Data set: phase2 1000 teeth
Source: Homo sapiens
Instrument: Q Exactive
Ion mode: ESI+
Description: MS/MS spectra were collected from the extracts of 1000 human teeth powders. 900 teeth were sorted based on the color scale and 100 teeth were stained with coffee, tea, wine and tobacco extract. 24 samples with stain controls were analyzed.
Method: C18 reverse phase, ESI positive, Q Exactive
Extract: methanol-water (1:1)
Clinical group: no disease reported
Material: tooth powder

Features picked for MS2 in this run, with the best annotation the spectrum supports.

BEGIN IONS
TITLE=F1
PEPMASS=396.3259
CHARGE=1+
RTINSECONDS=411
396.3264 100 precursor
100.1121 45 C6H14N+
91.0543 20 C7H7+
304.2631 19 C20H34NO+ (loss of C7H8)
86.0966 8 C5H12N+
284.2007 4 C19H26NO+
192.1384 2 C12H18NO+
END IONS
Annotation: C27H42NO+; most likely C27H42NO as [M]+. No structure assigned. Likely class: Benzene and substituted derivatives.
Ranked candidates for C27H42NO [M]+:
  CC[N+](CC)(CCOc1ccc(C(C)(C)CC(C)(C)C)cc1)Cc1ccccc1 50%
  octafonium, CC[N+](CC)(CCOc1ccc(CC(C)(C)CC(C)C)cc1)Cc1ccccc1 23%
  not listed 27%

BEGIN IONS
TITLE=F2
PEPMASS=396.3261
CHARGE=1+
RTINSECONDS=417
396.3263 100 precursor
100.1121 47 C6H14N+
91.0543 21 C7H7+
304.2631 20 C20H34NO+ (loss of C7H8)
86.0965 9 C5H12N+
284.2004 5 C19H26NO+
192.1381 3 C12H18NO+
END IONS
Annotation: C27H42NO+; most likely C27H42NO as [M]+. No structure assigned. Likely class: Benzene and substituted derivatives.
Ranked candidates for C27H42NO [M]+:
  CC[N+](CC)(CCOc1ccc(C(C)(C)CC(C)(C)C)cc1)Cc1ccccc1 50%
  octafonium, CC[N+](CC)(CCOc1ccc(CC(C)(C)CC(C)C)cc1)Cc1ccccc1 23%
  not listed 27%

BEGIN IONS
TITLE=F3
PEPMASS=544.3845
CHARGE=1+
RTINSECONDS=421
217.1226 100 C14H17O2+
189.1274 99 C13H17O+
291.1951 99 C18H27O3+
319.1902 75
263.2005 38 C17H27O2+
425.2898 38 C24H41O6+
365.2686 38 C22H37O4+
235.1331 33 C14H19O3+
249.1485 32 C15H21O3+
467.3371 31 C27H47O6+ (loss of C2H7NO2)
161.1325 30 C12H17+
393.2639 24
323.2210 22 C19H31O4+
207.1380 22 C13H19O2+
171.1167 20 C13H15+
277.1436 18 C16H21O4+
221.1539 17 C14H21O2+
351.2173 17
END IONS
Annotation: C29H54NO8+; most likely C29H50O8 as [M+NH4]+. No structure assigned.

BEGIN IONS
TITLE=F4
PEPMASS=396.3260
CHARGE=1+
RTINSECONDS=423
396.3264 100 precursor
100.1121 47 C6H14N+
91.0543 21 C7H7+
304.2631 20 C20H34NO+ (loss of C7H8)
86.0965 8 C5H12N+
284.2007 4 C19H26NO+
192.1382 3 C12H18NO+
END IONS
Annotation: C27H42NO+; most likely C27H42NO as [M]+. No structure assigned. Likely class: Benzene and substituted derivatives.
Ranked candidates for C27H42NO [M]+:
  CC[N+](CC)(CCOc1ccc(C(C)(C)CC(C)(C)C)cc1)Cc1ccccc1 50%
  octafonium, CC[N+](CC)(CCOc1ccc(CC(C)(C)CC(C)C)cc1)Cc1ccccc1 23%
  not listed 27%

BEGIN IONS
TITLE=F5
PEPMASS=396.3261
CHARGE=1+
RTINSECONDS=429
396.3263 100 precursor
100.1121 44 C6H14N+
91.0542 19 C7H7+
304.2631 18 C20H34NO+ (loss of C7H8)
86.0965 8 C5H12N+
284.2006 4 C19H26NO+
192.1382 3 C12H18NO+
END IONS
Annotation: C27H42NO+; most likely C27H42NO as [M]+. No structure assigned. Likely class: Benzene and substituted derivatives.
Ranked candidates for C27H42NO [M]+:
  CC[N+](CC)(CCOc1ccc(C(C)(C)CC(C)(C)C)cc1)Cc1ccccc1 50%
  octafonium, CC[N+](CC)(CCOc1ccc(CC(C)(C)CC(C)C)cc1)Cc1ccccc1 23%
  not listed 27%

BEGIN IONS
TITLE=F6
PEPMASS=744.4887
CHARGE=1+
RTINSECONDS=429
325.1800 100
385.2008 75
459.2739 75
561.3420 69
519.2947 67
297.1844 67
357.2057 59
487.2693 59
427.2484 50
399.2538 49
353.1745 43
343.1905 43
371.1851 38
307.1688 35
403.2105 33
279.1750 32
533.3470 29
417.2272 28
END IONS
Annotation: Unassigned.

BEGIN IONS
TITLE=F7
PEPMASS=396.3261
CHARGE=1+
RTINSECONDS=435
396.3264 100 precursor
100.1122 44 C6H14N+
91.0543 21 C7H7+
304.2632 18 C20H34NO+ (loss of C7H8)
86.0966 8 C5H12N+
284.2010 4 C19H26NO+
192.1384 3 C12H18NO+
END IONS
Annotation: C27H42NO+; most likely C27H42NO as [M]+. No structure assigned. Likely class: Benzene and substituted derivatives.
Ranked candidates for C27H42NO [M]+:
  CC[N+](CC)(CCOc1ccc(C(C)(C)CC(C)(C)C)cc1)Cc1ccccc1 50%
  octafonium, CC[N+](CC)(CCOc1ccc(CC(C)(C)CC(C)C)cc1)Cc1ccccc1 23%
  not listed 27%

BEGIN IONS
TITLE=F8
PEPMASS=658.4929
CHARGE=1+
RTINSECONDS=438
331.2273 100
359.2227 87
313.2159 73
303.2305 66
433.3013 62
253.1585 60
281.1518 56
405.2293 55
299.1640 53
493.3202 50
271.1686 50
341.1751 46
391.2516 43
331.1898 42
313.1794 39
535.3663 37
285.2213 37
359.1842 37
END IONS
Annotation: No annotation.
